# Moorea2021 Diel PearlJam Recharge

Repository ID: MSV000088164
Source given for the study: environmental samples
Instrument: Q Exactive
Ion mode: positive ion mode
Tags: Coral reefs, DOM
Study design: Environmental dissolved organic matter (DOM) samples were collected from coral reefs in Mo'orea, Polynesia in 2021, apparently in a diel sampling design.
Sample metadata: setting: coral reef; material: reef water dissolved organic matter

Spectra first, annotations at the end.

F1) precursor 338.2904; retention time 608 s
{[89.0599, 1.00] | [195.1230, 0.52] (C8H19O5+) | [321.2645, 0.51] (C17H37O5+) | [133.0861, 0.41] | [85.1014, 0.17] (C6H13+) | [177.1127, 0.09] | [107.0703, 0.07] (C4H11O3+) | [303.2322, 0.07] | [151.0971, 0.05] (C6H15O4+) | [215.2008, 0.05] | [285.2221, 0.04]}
F2) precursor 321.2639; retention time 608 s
{[89.0599, 1.00] | [133.0862, 0.33] | [195.1232, 0.26] (C8H19O5+) | [303.2319, 0.24] | [81.0700, 0.20] (C6H9+) | [109.1013, 0.19] (C8H13+) | [95.0857, 0.19] (C7H11+) | [85.1014, 0.19] (C6H13+) | [289.2289, 0.19] | [303.1954, 0.18] | [107.0855, 0.18] (C8H11+) | [121.1010, 0.17] (C9H13+) | [133.1014, 0.16] (C10H13+) | [219.1387, 0.16] | [159.1171, 0.16] (C12H15+) | [123.1169, 0.15] (C9H15+) | [111.1169, 0.15] (C8H15+) | [85.0650, 0.14] (C5H9O+) | [135.1170, 0.14] (C10H15+) | [175.1483, 0.14] (C13H19+) | [261.1853, 0.13] | [83.0857, 0.12] (C6H11+)}
F3) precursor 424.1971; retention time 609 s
{[193.0497, 1.00] (C10H9O4+) | [407.1706, 0.94] (C21H27O8+) | [279.1231, 0.17] (C15H19O5+) | [261.1122, 0.11] (C15H17O4+) | [149.0235, 0.10] (C8H5O3+) | [163.0755, 0.09] (C10H11O2+) | [424.2024, 0.08] | [133.1014, 0.08] (C10H13+) | [155.0706, 0.08] (C8H11O3+) | [107.0855, 0.07] (C8H11+) | [81.0702, 0.06] (C6H9+) | [95.0856, 0.06] (C7H11+) | [151.1117, 0.06] (C10H15O+) | [173.1326, 0.06] (C13H17+) | [111.0444, 0.05] (C6H7O2+) | [93.0698, 0.05] (C7H9+) | [173.0807, 0.05] (C8H13O4+) | [85.0649, 0.05] (C5H9O+) | [105.0698, 0.05] (C8H9+) | [121.1016, 0.05] (C9H13+) | [217.0864, 0.05] (C13H13O3+) | [153.0912, 0.04] (C9H13O2+)}
F4) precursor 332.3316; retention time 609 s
{[332.3315, 1.00] (C23H42N+ (precursor)) | [91.0543, 0.39] (C7H7+) | [240.2688, 0.26] (C16H34N+)}
F5) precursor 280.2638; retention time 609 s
{[95.0856, 1.00] (C7H11+) | [81.0701, 0.93] (C6H9+) | [245.2267, 0.78] (C18H29+) | [263.2372, 0.73] (C18H31O+) | [109.1013, 0.68] (C8H13+) | [280.2633, 0.59] (C18H34NO+ (precursor)) | [83.0857, 0.44] (C6H11+) | [133.1013, 0.43] (C10H13+) | [97.1013, 0.36] (C7H13+) | [123.1168, 0.33] (C9H15+) | [121.1013, 0.31] (C9H13+) | [147.1170, 0.29] (C11H15+) | [93.0700, 0.27] (C7H9+) | [119.0856, 0.27] (C9H11+) | [107.0856, 0.25] (C8H11+) | [135.1170, 0.25] (C10H15+) | [161.1327, 0.24] | [163.1484, 0.21] (C12H19+) | [149.1324, 0.21] (C11H17+) | [114.0914, 0.19] (C6H12NO+) | [137.1324, 0.18] (C10H17+) | [220.1779, 0.18]}
F6) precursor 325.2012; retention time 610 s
{[209.1173, 1.00] (C12H17O3+) | [237.1123, 0.95] (C13H17O4+) | [269.1385, 0.21] (C14H21O5+) | [293.1751, 0.09] (C17H25O4+) | [153.0547, 0.07] (C8H9O3+) | [191.1067, 0.05] (C12H15O2+) | [325.2037, 0.05] (C18H29O5+ (precursor)) | [181.0496, 0.05] (C9H9O4+) | [111.0441, 0.05] (C6H7O2+)}
F7) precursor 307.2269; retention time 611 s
{[145.1013, 1.00] (C11H13+) | [175.0755, 0.51] | [163.1120, 0.43] (C11H15O+) | [289.2163, 0.37] (C19H29O2+) | [131.0856, 0.32] (C10H11+) | [95.0855, 0.25] (C7H11+) | [131.0492, 0.25] (C9H7O+) | [217.1227, 0.24] | [161.1328, 0.23] (C12H17+) | [119.0854, 0.18] (C9H11+) | [159.1171, 0.18] (C12H15+) | [229.1954, 0.16] (C17H25+) | [107.0855, 0.16] (C8H11+) | [257.1900, 0.16] (C18H25O+) | [133.1009, 0.15] (C10H13+) | [147.1169, 0.14] (C11H15+) | [93.0700, 0.14] (C7H9+) | [105.0704, 0.14] (C8H9+) | [117.0907, 0.13] (C6H13O2+) | [275.2009, 0.13] (C18H27O2+) | [109.1013, 0.13] (C8H13+) | [143.0856, 0.13] (C11H11+)}
F8) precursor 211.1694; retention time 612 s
{[211.1693, 1.00] (C13H23O2+ (precursor)) | [109.1013, 0.60] (C8H13+) | [95.0856, 0.60] (C7H11+) | [127.0755, 0.54] (C7H11O2+) | [165.1639, 0.35] (C12H21+) | [123.1169, 0.28] (C9H15+) | [123.0806, 0.28] (C8H11O+) | [81.0701, 0.27] (C6H9+) | [109.0649, 0.25] (C7H9O+) | [83.0857, 0.22] (C6H11+) | [97.1013, 0.18] (C7H13+) | [137.0962, 0.14] (C9H13O+) | [85.1014, 0.12] (C6H13+) | [141.0911, 0.11] (C8H13O2+) | [149.0599, 0.11] | [179.0858, 0.10] | [85.0649, 0.09] (C5H9O+) | [95.0492, 0.09] (C6H7O+) | [113.0597, 0.09] (C6H9O2+) | [105.0337, 0.07] | [99.0441, 0.06] (C5H7O2+) | [79.0543, 0.06] (C6H7+)}
F9) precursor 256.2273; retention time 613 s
{[95.0856, 1.00] (C7H11+) | [81.0701, 0.91] (C6H9+) | [97.1013, 0.89] (C7H13+) | [203.1799, 0.75] (C15H23+) | [109.1013, 0.68] (C8H13+) | [121.1014, 0.61] (C9H13+) | [83.0857, 0.58] (C6H11+) | [221.1907, 0.53] (C15H25O+) | [111.1169, 0.47] (C8H15+) | [256.2290, 0.43] (C15H30NO2+ (precursor)) | [123.1167, 0.41] (C9H15+) | [147.1168, 0.35] | [133.1010, 0.33] (C10H13+) | [139.1119, 0.32] (C9H15O+) | [239.2001, 0.27] (C15H27O2+) | [151.1116, 0.23] | [119.0856, 0.21] (C9H11+) | [137.1325, 0.21] (C10H17+) | [165.1276, 0.20] | [135.1169, 0.19] (C10H15+) | [93.0701, 0.17] (C7H9+) | [125.0961, 0.16] (C8H13O+)}
F10) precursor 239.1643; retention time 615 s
{[113.0598, 1.00] (C6H9O2+) | [95.0492, 0.87] (C6H7O+) | [179.0857, 0.67] | [163.0754, 0.33] | [105.0336, 0.28] (C7H5O+) | [121.1013, 0.26] (C9H13+) | [109.1013, 0.15] (C8H13+) | [180.0933, 0.12] | [145.1013, 0.11] (C11H13+) | [207.0801, 0.11] | [185.1323, 0.10] (C14H17+) | [221.1533, 0.10] (C14H21O2+) | [203.1432, 0.10] (C14H19O+) | [119.0857, 0.10] (C9H11+) | [161.1324, 0.09] (C12H17+) | [105.0700, 0.08] (C8H9+) | [107.0856, 0.08] (C8H11+) | [123.0806, 0.08] (C8H11O+) | [95.0856, 0.08] (C7H11+) | [93.0699, 0.07] (C7H9+) | [133.1013, 0.07] (C10H13+) | [81.0700, 0.07] (C6H9+)}
F11) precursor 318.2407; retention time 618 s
{[318.2411, 1.00] (C18H33NNaO2+ (precursor)) | [113.0598, 0.13] (C6H9O2+) | [301.1827, 0.04] | [272.2088, 0.03] | [283.1684, 0.03] | [95.0857, 0.03] (C7H11+) | [109.1012, 0.03] (C8H13+) | [241.1592, 0.02] | [167.0860, 0.02] | [300.2036, 0.02] | [113.0962, 0.02] (C7H13O+) | [176.1151, 0.02] | [81.0701, 0.02] (C6H9+) | [107.0856, 0.02] (C8H11+) | [111.0803, 0.01] (C7H11O+) | [85.0655, 0.01] (C5H9O+) | [300.2354, 0.01] | [91.0540, 0.01] (C7H7+) | [110.1048, 0.01] | [150.1004, 0.01] | [227.1431, 0.01] | [159.1168, 0.01] (C12H15+)}
F12) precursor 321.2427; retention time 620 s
{[149.1327, 1.00] (C11H17+) | [303.2317, 0.70] (C20H31O2+) | [121.1013, 0.54] (C9H13+) | [123.1169, 0.44] (C9H15+) | [107.0856, 0.42] (C8H11+) | [95.0855, 0.42] (C7H11+) | [109.1014, 0.36] (C8H13+) | [175.1484, 0.36] (C13H19+) | [321.2426, 0.34] (C20H33O3+ (precursor)) | [93.0699, 0.34] (C7H9+) | [81.0702, 0.30] (C6H9+) | [85.0651, 0.27] (C5H9O+) | [135.1169, 0.27] (C10H15+) | [285.2209, 0.26] (C20H29O+) | [119.0857, 0.25] (C9H11+) | [147.1171, 0.20] (C11H15+) | [133.1013, 0.20] (C10H13+) | [221.1548, 0.20] (C14H21O2+) | [159.1170, 0.20] (C12H15+) | [123.0806, 0.19] (C8H11O+) | [173.1328, 0.18] (C13H17+) | [219.1382, 0.17] (C14H19O2+)}
F13) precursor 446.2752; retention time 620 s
{[429.2485, 1.00] (C22H37O8+) | [215.1279, 0.68] (C11H19O4+) | [111.0441, 0.29] (C6H7O2+) | [129.0546, 0.23] (C6H9O3+) | [147.0652, 0.12] (C6H11O4+) | [101.0598, 0.11] (C5H9O2+) | [197.1172, 0.07] (C11H17O3+) | [301.2011, 0.06] (C16H29O5+) | [179.1067, 0.06] (C11H15O2+) | [283.1905, 0.04] (C16H27O4+) | [83.0493, 0.04] (C5H7O+)}
F14) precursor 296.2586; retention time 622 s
{[279.2320, 1.00] (C18H31O2+) | [153.1275, 0.64] (C10H17O+) | [95.0856, 0.44] (C7H11+) | [81.0701, 0.41] (C6H9+) | [135.1168, 0.40] (C10H15+) | [261.2215, 0.32] (C18H29O+) | [296.2587, 0.30] (C18H34NO2+ (precursor)) | [121.1012, 0.30] (C9H13+) | [107.0856, 0.30] (C8H11+) | [109.1012, 0.29] (C8H13+) | [93.0700, 0.28] (C7H9+) | [83.0857, 0.24] (C6H11+) | [233.2265, 0.18] (C17H29+) | [243.2108, 0.18] (C18H27+) | [123.1168, 0.15] (C9H15+) | [79.0545, 0.14] (C6H7+) | [149.1326, 0.13] (C11H17+) | [137.1325, 0.11] (C10H17+) | [97.1012, 0.10] (C7H13+) | [251.2371, 0.10] (C17H31O+) | [170.1177, 0.10] (C9H16NO2+) | [149.0962, 0.09] (C10H13O+)}
F15) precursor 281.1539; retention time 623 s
{[175.0755, 1.00] (C11H11O2+) | [263.1433, 0.90] (C19H19O+) | [281.1537, 0.57] (C19H21O2+ (precursor)) | [181.1223, 0.10] (C11H17O2+) | [95.0856, 0.07] (C7H11+) | [109.1012, 0.06] (C8H13+) | [121.1012, 0.06] (C9H13+) | [235.1123, 0.05] (C17H15O+) | [231.2108, 0.05] | [135.1168, 0.05] (C10H15+) | [81.0702, 0.05] (C6H9+) | [249.1851, 0.04] | [107.0857, 0.04] (C8H11+)}
F16) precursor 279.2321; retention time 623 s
{[107.0856, 1.00] (C8H11+) | [163.0580, 0.86] | [95.0856, 0.73] (C7H11+) | [153.0914, 0.68] (C9H13O2+) | [81.0700, 0.68] (C6H9+) | [191.0892, 0.66] | [279.2303, 0.66] (C18H31O2+ (precursor)) | [109.1014, 0.58] (C8H13+) | [121.1014, 0.57] (C9H13+) | [177.0735, 0.51] | [261.1869, 0.51] | [133.1015, 0.49] (C10H13+) | [93.0701, 0.47] (C7H9+) | [123.1173, 0.39] (C9H15+) | [111.0798, 0.38] (C7H11O+) | [135.1163, 0.38] (C10H15+) | [261.2199, 0.37] | [111.1164, 0.37] (C8H15+) | [105.0693, 0.37] (C8H9+) | [149.0225, 0.36] | [247.1674, 0.36] | [191.1420, 0.34]}
F17) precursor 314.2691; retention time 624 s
{[170.1543, 1.00] (C10H20NO+) | [186.1492, 0.80] (C10H20NO2+) | [127.1117, 0.61] (C8H15O+) | [279.2318, 0.48] (C18H31O2+) | [109.1015, 0.48] (C8H13+) | [81.0701, 0.37] (C6H9+) | [297.2434, 0.33] (C18H33O3+) | [214.1810, 0.32] (C12H24NO2+) | [107.0858, 0.32] (C8H11+) | [95.0856, 0.31] (C7H11+) | [153.1277, 0.29] (C10H17O+) | [121.1012, 0.28] (C9H13+) | [187.1331, 0.25] (C10H19O3+) | [133.1014, 0.23] (C10H13+) | [296.3314, 0.23] | [135.1171, 0.22] (C10H15+) | [269.1931, 0.20] | [151.1113, 0.19] (C10H15O+) | [85.0650, 0.18] (C5H9O+) | [93.0702, 0.17] (C7H9+) | [123.1167, 0.17] (C9H15+) | [111.1172, 0.16] (C8H15+)}
F18) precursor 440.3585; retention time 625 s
{[89.0598, 1.00] (C4H9O2+) | [133.0860, 0.58] (C6H13O3+) | [283.1753, 0.31] (C12H27O7+) | [85.1013, 0.18] (C6H13+) | [177.1122, 0.17] (C8H17O4+) | [423.3318, 0.15] (C22H47O7+)}
F19) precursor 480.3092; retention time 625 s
{[339.2899, 1.00] (C21H39O3+) | [95.0857, 0.19] (C7H11+) | [81.0702, 0.17] (C6H9+) | [107.0856, 0.16] (C8H11+) | [149.0601, 0.16] (C9H9O2+) | [121.1014, 0.14] (C9H13+) | [133.1014, 0.14] (C10H13+) | [163.0752, 0.12] (C10H11O2+) | [93.0702, 0.12] (C7H9+) | [147.1165, 0.12] (C11H15+) | [135.1168, 0.11] (C10H15+) | [137.0962, 0.11] (C9H13O+) | [109.1011, 0.10] (C8H13+) | [149.0961, 0.10] (C10H13O+) | [207.1379, 0.10] (C13H19O2+) | [125.0963, 0.10] (C8H13O+) | [123.0805, 0.10] (C8H11O+) | [139.0762, 0.10] (C8H11O2+) | [151.1126, 0.09] (C10H15O+) | [308.2953, 0.08] (C20H38NO+) | [97.0648, 0.08] (C6H9O+) | [159.1166, 0.08] (C12H15+)}
F20) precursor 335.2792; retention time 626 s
{[89.0598, 1.00] | [133.0860, 0.34] | [85.1014, 0.24] (C6H13+) | [195.1228, 0.19] (C8H19O5+) | [151.0967, 0.06] (C6H15O4+) | [335.2792, 0.06] (C18H39O5+ (precursor)) | [177.1125, 0.06] | [107.0703, 0.05] (C4H11O3+)}
F21) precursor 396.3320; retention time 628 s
{[89.0598, 1.00] (C4H9O2+) | [133.0860, 0.65] (C6H13O3+) | [239.1490, 0.39] (C10H23O6+) | [379.3056, 0.28] (C20H43O6+) | [85.1014, 0.19] (C6H13+) | [177.1126, 0.09] (C8H17O4+) | [163.0756, 0.07] | [95.0855, 0.06] (C7H11+) | [149.0600, 0.05] | [319.1337, 0.05] | [229.2168, 0.05] | [151.0967, 0.05] (C6H15O4+) | [107.0857, 0.04] (C8H11+)}
F22) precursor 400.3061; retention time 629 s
{[229.1801, 1.00] (C13H25O3+) | [271.1542, 0.14] (C14H23O5+) | [85.1014, 0.13] (C6H13+) | [121.0649, 0.13] (C8H9O+) | [89.0598, 0.09] | [165.0913, 0.07] (C10H13O2+) | [311.2952, 0.05] (C20H39O2+) | [133.0861, 0.04]}
F23) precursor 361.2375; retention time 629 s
{[197.1326, 1.00] (C15H17+) | [164.0789, 0.71] | [163.0755, 0.70] (C10H11O2+) | [361.2358, 0.50] (C22H33O4+ (precursor)) | [105.0337, 0.44] (C7H5O+) | [283.2059, 0.41] (C20H27O+) | [145.1013, 0.32] (C11H13+) | [157.1014, 0.31] (C12H13+) | [301.2165, 0.31] (C20H29O2+) | [127.1118, 0.29] (C8H15O+) | [109.1013, 0.28] (C8H13+) | [106.0369, 0.24] | [159.1170, 0.23] (C12H15+) | [107.0856, 0.20] (C8H11+) | [171.1170, 0.19] (C13H15+) | [125.0962, 0.18] (C8H13O+) | [81.0701, 0.17] (C6H9+) | [133.1013, 0.17] (C10H13+) | [169.1011, 0.16] (C13H13+) | [119.0857, 0.15] (C9H11+) | [105.0699, 0.15] (C8H9+) | [215.1432, 0.15] (C15H19O+)}
F24) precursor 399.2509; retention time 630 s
{[199.0730, 1.00] (C6H16O5P+) | [299.1619, 0.40] (C12H28O6P+ (*OP(=O)(OCCOCCCC)OCCOCCCC)) | [101.0961, 0.24] (C6H13O+ (*CCOCCCC)) | [83.0857, 0.22] (C6H11+) | [143.0105, 0.17] (C2H8O5P+) | [98.9842, 0.16] (H4O4P+) | [399.2517, 0.07] (C18H40O7P+ (precursor)) | [124.9999, 0.06] (C2H6O4P+)}
F25) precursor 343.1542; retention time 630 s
{[163.0756, 1.00] (C10H11O2+) | [105.0336, 0.80] (C7H5O+) | [240.2324, 0.04] | [95.0856, 0.04] (C7H11+)}

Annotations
F1 (338.2904): C17H40NO5+; most likely C17H36O5 as [M+NH4]+. No structure assigned. Class: Organooxygen compounds.
Structure candidates for C17H36O5 [M+NH4]+, most likely first: 2-[2-[2-(2-nonoxyethoxy)ethoxy]ethoxy]ethanol, CCCCCCCCCOCCOCCOCCOCCO (0.34) | 2-[2-[2-[2-(7-methyloctoxy)ethoxy]ethoxy]ethoxy]ethanol, CC(C)CCCCCCOCCOCCOCCOCCO (0.06) | none of these (0.60)
F2 (321.2639): C17H37O5+; most likely C17H36O5 as [M+H]+. No structure assigned. Class: Organooxygen compounds.
Structure candidates for C17H36O5 [M+H]+, most likely first: 2-[2-[2-(2-nonoxyethoxy)ethoxy]ethoxy]ethanol, CCCCCCCCCOCCOCCOCCOCCO (0.19) | none of these (0.81)
F3 (424.1971): C21H30NO8+; most likely C21H26O8 as [M+NH4]+. No structure assigned. Class: Carboxylic acids and derivatives.
F4 (332.3316): The ion is C23H42N+. Class: Benzene and substituted derivatives.
F5 (280.2638): The ion is C18H34NO+. Class: Fatty Acyls.
F6 (325.2012): Ion formula probably C18H29O5+.
F7 (307.2269): The ion is C19H31O3+.
F8 (211.1694): C13H23O2+; most likely C13H22O2 as [M+H]+. No structure assigned.
Structure candidates for C13H22O2 [M+H]+, most likely first: 2-heptyl-3,4-dimethyl-2H-furan-5-one, CCCCCCCC1OC(=O)C(C)=C1C (0.17) | 5-methyl-3-(5-methylheptyl)furan-2(5H)-one, CCC(C)CCCCC1=CC(C)OC1=O (0.04) | 3-nonylideneoxolan-2-one, CCCCCCCCC=C1CCOC1=O (0.03) | none of these (0.76)
F9 (256.2273): The ion is C15H30NO2+.
F10 (239.1643): The ion is C14H23O3+.
F11 (318.2407): The ion is C18H33NNaO2+. Another ion of the same compound would help confirm this.
F12 (321.2427): C20H33O3+; most likely C20H32O3 as [M+H]+. No structure assigned. Class: Prenol lipids.
F13 (446.2752): The ion is C22H40NO8+.
F14 (296.2586): The ion is C18H34NO2+.
F15 (281.1539): The ion is C19H21O2+.
F16 (279.2321): The ion is C18H31O2+.
F17 (314.2691): The ion is C18H36NO3+.
F18 (440.3585): C22H50NO7+; most likely C22H46O7 as [M+NH4]+. No structure assigned. Class: Organooxygen compounds.
Structure candidates for C22H46O7 [M+NH4]+, most likely first: CCCCCCCCCCOCCOCCOCCOCCOCCOCCO (0.45) | CC(C)CCCCCCCOCCOCCOCCOCCOCCOCCO (0.06) | none of these (0.49)
F19 (480.3092): [M+H]+ of LPE 18:1, C23H46NO7P (rule-based lipid annotation).
F20 (335.2792): The ion is C18H39O5+. Class: Organooxygen compounds.
F21 (396.3320): C20H46NO6+; most likely C20H42O6 as [M+NH4]+. No structure assigned. Class: Organooxygen compounds.
Structure candidates for C20H42O6 [M+NH4]+, most likely first: 2-[2-[2-[2-(2-decoxyethoxy)ethoxy]ethoxy]ethoxy]ethanol, CCCCCCCCCCOCCOCCOCCOCCOCCO (0.52) | CCCCC(C)CCCCOCCOCCOCCOCCOCCO (0.06) | CCCCCCC(C)CCOCCOCCOCCOCCOCCO (0.05) | CC(C)CCCCCCCOCCOCCOCCOCCOCCO (0.04) | CCCCCC(C)CCCOCCOCCOCCOCCOCCO (0.04) | none of these (0.29)
F22 (400.3061): Ion formula probably C22H42NO5+.
F23 (361.2375): The ion is C22H33O4+.
F24 (399.2509): Putatively Tri(butoxyethyl)phosphate (C18H39O7P, [M+H]+): CCCCOCCOP(=O)(OCCOCCCC)OCCOCCCC. Belongs to Organic acids and derivatives / Organic phosphoric acids and derivatives.
F25 (343.1542): The ion is C20H23O5+. Class: Benzene and substituted derivatives.
